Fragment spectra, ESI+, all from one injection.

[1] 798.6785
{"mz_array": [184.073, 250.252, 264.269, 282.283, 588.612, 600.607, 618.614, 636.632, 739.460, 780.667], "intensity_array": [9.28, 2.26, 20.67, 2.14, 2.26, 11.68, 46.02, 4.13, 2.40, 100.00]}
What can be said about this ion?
C47H92NO8+; most likely C47H91NO8 as [M+H]+. No structure assigned. Likely class: Sphingolipids. tR 8.2 min.
Peaks: 264.269 C18H34N+ | 600.607 C41H78NO+ | 618.614 C41H80NO2+ | 636.632 C41H82NO3+ | 780.667 C47H90NO7+ (loss of H2O)

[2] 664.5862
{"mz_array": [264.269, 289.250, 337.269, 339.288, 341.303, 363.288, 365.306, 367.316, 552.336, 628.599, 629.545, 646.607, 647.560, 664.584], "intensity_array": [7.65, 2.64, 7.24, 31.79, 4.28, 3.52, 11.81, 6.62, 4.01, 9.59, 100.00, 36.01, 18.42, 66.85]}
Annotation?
[M+NH4]+ of DG 18:1_20:2, C41H74O5 (rule-based lipid annotation). Chain lengths come from the fragments; sn-positions and double-bond positions are open. tR 8.3 min.
Peaks: 264.269 C18H34N+ | 339.288 C21H39O3+ | 341.303 C21H41O3+ | 365.306 C23H41O3+ | 647.560 C41H75O5+ (loss of NH3) | 664.584 C41H78NO5+ (precursor)

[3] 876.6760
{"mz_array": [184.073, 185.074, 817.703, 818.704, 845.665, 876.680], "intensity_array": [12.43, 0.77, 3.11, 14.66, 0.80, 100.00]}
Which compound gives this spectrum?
[M+H]+ of PC O-44:6, C52H94NO7P (rule-based lipid annotation). Only the total of carbons and double bonds is known. tR 8.5 min.
Peaks: 184.073 C5H15NO4P+ | 876.680 C52H95NO7P+ (precursor)

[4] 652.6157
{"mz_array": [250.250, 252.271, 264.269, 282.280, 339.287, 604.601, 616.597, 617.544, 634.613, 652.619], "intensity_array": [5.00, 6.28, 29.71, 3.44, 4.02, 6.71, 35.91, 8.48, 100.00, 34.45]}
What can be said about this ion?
C41H82NO4+; most likely C41H81NO4 as [M+H]+. No structure assigned. Likely class: Sphingolipids. tR 8.5 min.
Peaks: 264.269 C18H34N+ | 339.287 C21H39O3+ | 604.601 C40H78NO2+ (loss of CH4O2) | 634.613 C41H80NO3+ (loss of H2O) | 652.619 C41H82NO4+ (precursor)

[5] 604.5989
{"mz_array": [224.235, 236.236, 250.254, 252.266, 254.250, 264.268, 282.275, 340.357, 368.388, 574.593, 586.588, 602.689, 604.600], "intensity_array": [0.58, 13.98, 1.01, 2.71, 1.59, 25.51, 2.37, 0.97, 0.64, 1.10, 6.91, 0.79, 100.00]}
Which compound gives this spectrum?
The ion is C40H78NO2+. Likely class: Sphingolipids. tR 8.6 min.
Peaks: 236.236 C16H30N+ | 264.268 C18H34N+ | 574.593 C39H76NO+ (loss of CH2O) | 586.588 C40H76NO+ (loss of H2O) | 604.600 C40H78NO2+ (precursor)

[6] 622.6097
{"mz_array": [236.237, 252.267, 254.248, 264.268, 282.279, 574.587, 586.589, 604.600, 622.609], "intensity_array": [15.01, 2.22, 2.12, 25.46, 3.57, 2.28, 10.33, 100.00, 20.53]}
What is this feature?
C40H80NO3+; most likely C40H79NO3 as [M+H]+. No structure assigned. Likely class: Sphingolipids. tR 8.6 min.
Peaks: 236.237 C16H30N+ | 264.268 C18H34N+ | 586.589 C40H76NO+ (loss of 2 H2O) | 604.600 C40H78NO2+ (loss of H2O) | 622.609 C40H80NO3+ (precursor)

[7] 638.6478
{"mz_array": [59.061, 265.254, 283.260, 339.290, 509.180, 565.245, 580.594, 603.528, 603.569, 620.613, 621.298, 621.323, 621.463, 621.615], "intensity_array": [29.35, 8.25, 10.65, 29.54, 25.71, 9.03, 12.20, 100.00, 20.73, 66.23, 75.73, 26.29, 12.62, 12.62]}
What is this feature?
Unassigned. tR 8.6 min.

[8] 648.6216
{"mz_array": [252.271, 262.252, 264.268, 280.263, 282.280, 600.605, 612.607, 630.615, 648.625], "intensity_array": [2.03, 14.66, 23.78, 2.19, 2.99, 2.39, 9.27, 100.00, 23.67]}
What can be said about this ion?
Level 3: related to Cer 42:0;O2, with -H4 (-4.0313 Da). Formula C42H81NO3, [M+H]+. The scaffold is a hypothesis. tR 8.6 min.
Peaks: 262.252 C18H32N+ | 264.268 C18H34N+ | 280.263 C18H34NO+ | 282.280 C18H36NO+ | 612.607 C42H78NO+ (loss of 2 H2O) | 630.615 C42H80NO2+ (loss of H2O) | 648.625 C42H82NO3+ (precursor)

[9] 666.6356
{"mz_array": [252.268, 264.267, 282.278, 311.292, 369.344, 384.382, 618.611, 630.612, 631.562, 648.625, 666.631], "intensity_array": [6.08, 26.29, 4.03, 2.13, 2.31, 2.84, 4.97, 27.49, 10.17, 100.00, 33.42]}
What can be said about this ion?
Lipid Cer 42:1;O3 (C42H83NO4, [M+H]+); chains and positions are not fixed. tR 8.8 min.
Peaks: 252.268 C17H34N+ | 264.267 C18H34N+ | 282.278 C18H36NO+ | 648.625 C42H82NO3+ (loss of H2O)

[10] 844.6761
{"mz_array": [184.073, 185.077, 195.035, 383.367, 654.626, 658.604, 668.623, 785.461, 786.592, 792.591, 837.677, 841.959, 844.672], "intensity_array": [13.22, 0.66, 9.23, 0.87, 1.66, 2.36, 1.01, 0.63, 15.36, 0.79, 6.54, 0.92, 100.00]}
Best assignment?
Fragments are those of a phosphatidylcholine. Mass fits PC 40:1, C48H94NO8P, as [M+H]+. tR 8.8 min.
Peaks: 184.073 C5H15NO4P+ | 383.367 C28H47+ | 844.672 C48H95NO8P+ (precursor)

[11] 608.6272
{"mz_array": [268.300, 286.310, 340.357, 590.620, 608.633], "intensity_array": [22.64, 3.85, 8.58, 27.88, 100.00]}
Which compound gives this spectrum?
C40H82NO2+; most likely C40H81NO2 as [M+H]+. No structure assigned. Likely class: Fatty Acyls. tR 9.0 min.
Structure candidates for C40H81NO2 [M+H]+, most likely first: N-[(2S,3R)-3-hydroxyoctadecan-2-yl]docosanamide, CCCCCCCCCCCCCCCCCCCCCC(=O)NC(C)C(O)CCCCCCCCCCCCCCC (0.30) | CCCCCCCCCCCCCCCCCCCCCC(=O)NC(CO)CCCCCCCCCCCCCCCC (in silico) (0.05) | other (0.65)
Peaks: 268.300 C18H38N+ | 286.310 C18H40NO+ | 340.357 C22H46NO+ | 590.620 C40H80NO+ (loss of H2O) | 608.633 C40H82NO2+ (precursor)

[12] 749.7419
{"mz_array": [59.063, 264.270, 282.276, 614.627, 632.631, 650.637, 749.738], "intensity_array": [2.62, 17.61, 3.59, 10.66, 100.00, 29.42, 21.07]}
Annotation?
Lipid Cer 48:2;O2 (C48H93NO3, [M+NH4]+); chains and positions are not fixed. tR 9.0 min.
Peaks: 264.270 C18H34N+ | 632.631 C42H82NO2+

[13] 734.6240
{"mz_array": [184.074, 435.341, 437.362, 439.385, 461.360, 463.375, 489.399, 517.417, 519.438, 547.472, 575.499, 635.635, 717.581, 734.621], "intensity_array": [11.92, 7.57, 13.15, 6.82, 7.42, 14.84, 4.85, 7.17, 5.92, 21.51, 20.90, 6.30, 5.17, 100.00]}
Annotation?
Precursor ion composition C45H84NO6+; no structure assigned. tR 9.1 min.
Peaks: 184.074 C9H12O4+• | 437.362 C27H49O4+ | 461.360 C29H49O4+ | 463.375 C29H51O4+ | 519.438 C33H59O4+ | 547.472 C35H63O4+ | 575.499 C37H67O4+ | 635.635 C42H83O3+ (loss of C3HNO3) | 734.621 C45H84NO6+ (precursor)

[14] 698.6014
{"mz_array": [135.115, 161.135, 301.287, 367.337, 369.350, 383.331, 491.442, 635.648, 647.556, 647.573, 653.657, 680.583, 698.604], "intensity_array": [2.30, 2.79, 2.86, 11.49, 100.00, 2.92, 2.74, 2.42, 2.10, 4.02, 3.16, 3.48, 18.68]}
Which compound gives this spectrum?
C45H80NO4+; most likely C45H76O4 as [M+NH4]+. No structure assigned. Likely class: Steroids and steroid derivatives. tR 9.2 min.
Peaks: 367.337 C27H43+ | 369.350 C27H45+ | 698.604 C45H80NO4+ (precursor)

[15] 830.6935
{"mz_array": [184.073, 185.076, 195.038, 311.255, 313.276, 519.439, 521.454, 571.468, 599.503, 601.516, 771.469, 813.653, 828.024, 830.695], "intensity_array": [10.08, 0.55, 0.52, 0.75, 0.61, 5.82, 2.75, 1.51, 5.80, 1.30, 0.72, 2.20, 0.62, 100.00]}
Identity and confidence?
[M+H]+ of PC O-40:1, C48H96NO7P (rule-based lipid annotation). Only the total of carbons and double bonds is known. tR 9.2 min.
Peaks: 184.073 C5H15NO4P+ | 521.454 C33H61O4+ | 830.695 C48H97NO7P+ (precursor)

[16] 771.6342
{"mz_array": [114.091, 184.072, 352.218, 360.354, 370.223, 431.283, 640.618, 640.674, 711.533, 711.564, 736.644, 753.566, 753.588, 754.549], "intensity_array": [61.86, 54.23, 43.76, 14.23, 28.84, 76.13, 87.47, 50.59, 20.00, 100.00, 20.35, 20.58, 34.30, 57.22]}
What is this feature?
[M+H]+ of SM 39:2;O2, C44H87N2O6P (rule-based lipid annotation). tR 9.3 min.
Peaks: 114.091 C6H12NO+ | 711.564 C42H80O6P+ (loss of C2H8N2)

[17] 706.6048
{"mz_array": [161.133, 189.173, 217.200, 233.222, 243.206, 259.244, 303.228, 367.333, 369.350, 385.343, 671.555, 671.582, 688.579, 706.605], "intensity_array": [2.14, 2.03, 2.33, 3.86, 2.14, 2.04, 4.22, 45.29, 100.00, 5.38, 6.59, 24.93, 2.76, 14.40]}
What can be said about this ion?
Lipid CE 20:4;O (C47H76O3, [M+NH4]+); chains and positions are not fixed. tR 9.3 min.
Peaks: 367.333 C27H43+ | 369.350 C27H45+

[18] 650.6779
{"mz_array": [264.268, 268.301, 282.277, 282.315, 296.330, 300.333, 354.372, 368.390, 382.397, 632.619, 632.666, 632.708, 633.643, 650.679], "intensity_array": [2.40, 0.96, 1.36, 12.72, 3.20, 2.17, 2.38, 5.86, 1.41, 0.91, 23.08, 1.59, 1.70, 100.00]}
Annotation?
The ion is C43H88NO2+. Likely class: Sphingolipids. tR 9.5 min.
Peaks: 264.268 C18H34N+ | 268.301 C18H38N+ | 282.315 C19H40N+ | 296.330 C20H42N+ | 354.372 C23H48NO+ | 368.390 C24H50NO+ | 632.666 C43H86NO+ (loss of H2O) | 650.679 C43H88NO2+ (precursor)

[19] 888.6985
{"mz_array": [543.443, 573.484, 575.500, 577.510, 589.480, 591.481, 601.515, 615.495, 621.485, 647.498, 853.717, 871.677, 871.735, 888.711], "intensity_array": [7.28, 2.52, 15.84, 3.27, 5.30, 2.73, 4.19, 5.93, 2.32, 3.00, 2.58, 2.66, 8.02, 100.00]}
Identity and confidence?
The ion is C57H94NO6+. Likely class: Glycerolipids. tR 9.6 min.
Peaks: 543.443 C35H59O4+ | 573.484 C37H65O4+ | 575.500 C37H67O4+ | 577.510 C36H67NO4+• | 589.480 C37H65O5+ | 591.481 C40H63O3+ | 601.515 C39H69O4+ | 615.495 C39H67O5+ | 621.485 C41H65O4+ | 871.677 C57H91O6+ (loss of NH3) | 888.711 C57H94NO6+ (precursor)

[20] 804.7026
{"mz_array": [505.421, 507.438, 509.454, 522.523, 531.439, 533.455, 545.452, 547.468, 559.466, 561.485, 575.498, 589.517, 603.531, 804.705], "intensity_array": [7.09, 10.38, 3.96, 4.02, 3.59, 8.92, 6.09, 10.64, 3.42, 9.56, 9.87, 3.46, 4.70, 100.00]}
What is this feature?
The ion is C50H94NO6+. Likely class: Glycerolipids. tR 9.9 min.
Peaks: 507.438 C32H59O4+ | 509.454 C32H61O4+ | 522.523 C34H68NO2+ | 531.439 C34H59O4+ | 533.455 C34H61O4+ | 545.452 C35H61O4+ | 547.468 C35H63O4+ | 561.485 C36H65O4+ | 589.517 C38H69O4+ | 603.531 C39H71O4+ | 804.705 C50H94NO6+ (precursor)

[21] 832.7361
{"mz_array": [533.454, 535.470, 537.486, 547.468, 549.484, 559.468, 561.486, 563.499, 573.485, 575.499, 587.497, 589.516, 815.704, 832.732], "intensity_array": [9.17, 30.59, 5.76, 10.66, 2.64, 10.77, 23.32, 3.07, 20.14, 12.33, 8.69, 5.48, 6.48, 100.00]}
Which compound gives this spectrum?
The ion is C52H98NO6+. Likely class: Glycerolipids. tR 10.1 min.
Peaks: 533.454 C34H61O4+ | 535.470 C34H63O4+ | 537.486 C34H65O4+ | 549.484 C35H65O4+ | 559.468 C36H63O4+ | 561.486 C36H65O4+ | 573.485 C37H65O4+ | 575.499 C37H67O4+ | 589.516 C38H69O4+ | 832.732 C52H98NO6+ (precursor)

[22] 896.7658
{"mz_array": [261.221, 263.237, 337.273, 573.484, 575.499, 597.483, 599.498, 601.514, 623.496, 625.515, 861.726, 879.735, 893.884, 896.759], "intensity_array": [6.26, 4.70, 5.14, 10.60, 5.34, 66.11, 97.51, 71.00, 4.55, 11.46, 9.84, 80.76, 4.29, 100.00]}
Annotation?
The ion is best explained as C57H102NO6+. tR 10.1 min.
Peaks: 261.221 C18H29O+ | 263.237 C18H31O+ | 337.273 C21H37O3+ | 573.484 C37H65O4+ | 625.515 C41H69O4+ | 896.759 C57H102NO6+ (precursor)

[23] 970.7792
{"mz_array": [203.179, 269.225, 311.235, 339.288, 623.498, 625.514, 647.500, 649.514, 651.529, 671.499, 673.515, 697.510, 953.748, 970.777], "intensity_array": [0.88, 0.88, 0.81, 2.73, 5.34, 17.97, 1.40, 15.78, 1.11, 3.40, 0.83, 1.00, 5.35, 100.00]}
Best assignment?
Level 4: C63H104NO6+. tR 10.1 min.
Peaks: 203.179 C15H23+ | 269.225 C20H29+ | 311.235 C22H31O+ | 339.288 C21H39O3+ | 647.500 C43H67O4+ | 649.514 C43H69O4+ | 671.499 C45H67O4+ | 673.515 C45H69O4+ | 970.777 C63H104NO6+ (precursor)

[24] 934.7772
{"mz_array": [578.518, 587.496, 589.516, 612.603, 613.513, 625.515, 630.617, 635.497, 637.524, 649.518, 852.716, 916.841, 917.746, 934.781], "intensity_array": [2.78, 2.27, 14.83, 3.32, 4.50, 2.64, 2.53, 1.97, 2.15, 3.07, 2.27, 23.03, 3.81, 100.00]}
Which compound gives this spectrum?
Lipid: TG 57:8 (C60H100O6, [M+NH4]+). tR 10.3 min.
Peaks: 578.518 C36H68NO4+ | 589.516 C38H69O4+ | 625.515 C41H69O4+ | 630.617 C42H80NO2+ | 649.518 C43H69O4+ | 934.781 C60H104NO6+ (precursor)

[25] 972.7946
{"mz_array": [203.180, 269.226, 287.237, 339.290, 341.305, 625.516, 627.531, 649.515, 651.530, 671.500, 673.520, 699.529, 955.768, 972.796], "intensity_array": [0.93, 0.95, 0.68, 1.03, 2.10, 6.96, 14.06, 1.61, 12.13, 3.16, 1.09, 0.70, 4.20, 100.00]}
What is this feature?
triacylglycerol; TG 60:10; C63H102O6; [M+NH4]+. Only the total of carbons and double bonds is known. tR 10.3 min.
Peaks: 203.180 C15H23+ | 269.226 C20H29+ | 287.237 C20H31O+ | 339.290 C21H39O3+ | 341.305 C21H41O3+ | 625.516 C41H69O4+ | 627.531 C41H71O4+ | 649.515 C43H69O4+ | 651.530 C43H71O4+ | 671.500 C45H67O4+ | 673.520 C45H69O4+ | 699.529 C47H71O4+ | 955.768 C63H103O6+ (loss of NH3) | 972.796 C63H106NO6+ (precursor)

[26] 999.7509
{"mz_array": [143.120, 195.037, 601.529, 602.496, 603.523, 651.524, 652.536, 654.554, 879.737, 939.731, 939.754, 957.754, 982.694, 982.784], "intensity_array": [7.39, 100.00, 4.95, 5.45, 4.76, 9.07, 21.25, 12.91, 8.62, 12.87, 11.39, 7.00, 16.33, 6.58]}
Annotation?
No annotation. tR 10.4 min.

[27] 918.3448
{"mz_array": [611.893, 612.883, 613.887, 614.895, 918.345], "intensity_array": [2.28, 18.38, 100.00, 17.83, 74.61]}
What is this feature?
No confident match or formula. tR 10.5 min.

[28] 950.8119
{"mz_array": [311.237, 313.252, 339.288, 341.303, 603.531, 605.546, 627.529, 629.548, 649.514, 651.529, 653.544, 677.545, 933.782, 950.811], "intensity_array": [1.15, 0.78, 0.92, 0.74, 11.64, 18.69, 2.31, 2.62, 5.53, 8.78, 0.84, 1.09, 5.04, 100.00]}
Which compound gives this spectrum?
The ion is C61H108NO6+. Likely class: Glycerolipids. tR 10.6 min.
Peaks: 311.237 C22H31O+ | 313.252 C22H33O+ | 339.288 C21H39O3+ | 603.531 C39H71O4+ | 605.546 C39H73O4+ | 629.548 C41H73O4+ | 649.514 C43H69O4+ | 950.811 C61H108NO6+ (precursor)

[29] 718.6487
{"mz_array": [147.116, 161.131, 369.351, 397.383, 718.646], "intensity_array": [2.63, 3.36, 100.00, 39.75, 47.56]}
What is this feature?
[M+NH4]+ of CE 22:4, C49H80O2 (rule-based lipid annotation). tR 10.9 min.
Peaks: 369.351 C27H45+ | 397.383 C29H49+ | 718.646 C49H84NO2+ (precursor)

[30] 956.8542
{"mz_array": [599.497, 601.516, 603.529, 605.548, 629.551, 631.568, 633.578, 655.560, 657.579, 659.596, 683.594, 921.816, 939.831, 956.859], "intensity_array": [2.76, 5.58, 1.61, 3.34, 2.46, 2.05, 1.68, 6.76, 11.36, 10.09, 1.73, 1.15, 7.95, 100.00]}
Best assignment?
Lipid: TG 58:4 (C61H110O6, [M+NH4]+). Sum composition; the individual chains are not resolved. tR 11.0 min.
Peaks: 601.516 C39H69O4+ | 605.548 C39H73O4+ | 629.551 C41H73O4+ | 631.568 C41H75O4+ | 633.578 C41H77O4+ | 657.579 C43H77O4+ | 659.596 C43H79O4+ | 683.594 C45H79O4+ | 939.831 C61H111O6+ (loss of NH3) | 956.859 C61H114NO6+ (precursor)

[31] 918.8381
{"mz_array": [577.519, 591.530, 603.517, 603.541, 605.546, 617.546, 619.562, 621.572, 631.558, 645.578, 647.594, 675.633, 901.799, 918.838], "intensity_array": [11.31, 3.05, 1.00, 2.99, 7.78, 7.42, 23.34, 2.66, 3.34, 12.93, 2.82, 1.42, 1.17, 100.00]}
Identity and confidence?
triacylglycerol; TG 55:2; C58H108O6; [M+NH4]+. Sum composition; the individual chains are not resolved. tR 11.1 min.
Peaks: 577.519 C37H69O4+ | 605.546 C39H73O4+ | 617.546 C40H73O4+ | 619.562 C40H75O4+ | 631.558 C40H73NO4+• | 645.578 C42H77O4+ | 647.594 C42H79O4+ | 675.633 C44H83O4+ | 918.838 C58H112NO6+ (precursor)

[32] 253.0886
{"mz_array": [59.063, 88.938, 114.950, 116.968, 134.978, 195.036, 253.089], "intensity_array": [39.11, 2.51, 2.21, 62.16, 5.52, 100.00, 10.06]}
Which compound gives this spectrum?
No annotation. tR 11.1 min.

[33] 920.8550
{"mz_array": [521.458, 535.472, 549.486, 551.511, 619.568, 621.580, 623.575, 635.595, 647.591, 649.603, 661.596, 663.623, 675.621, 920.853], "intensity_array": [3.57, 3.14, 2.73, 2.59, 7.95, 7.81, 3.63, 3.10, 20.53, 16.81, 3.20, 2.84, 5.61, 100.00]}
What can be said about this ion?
The ion is best explained as C58H114NO6+. tR 11.3 min.
Peaks: 521.458 C33H61O4+ | 535.472 C34H63O4+ | 549.486 C35H65O4+ | 619.568 C40H75O4+ | 621.580 C40H77O4+ | 635.595 C41H79O4+ | 661.596 C42H79NO4+• | 675.621 C43H81NO4+• | 920.853 C58H114NO6+ (precursor)

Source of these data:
Species: Homo sapiens
Sample metadata: material: serum; method: positive mode; time: baseline; clinical group: no significant arthralgia, stayed on therapy; treatment: before aromatase inhibitor therapy
Data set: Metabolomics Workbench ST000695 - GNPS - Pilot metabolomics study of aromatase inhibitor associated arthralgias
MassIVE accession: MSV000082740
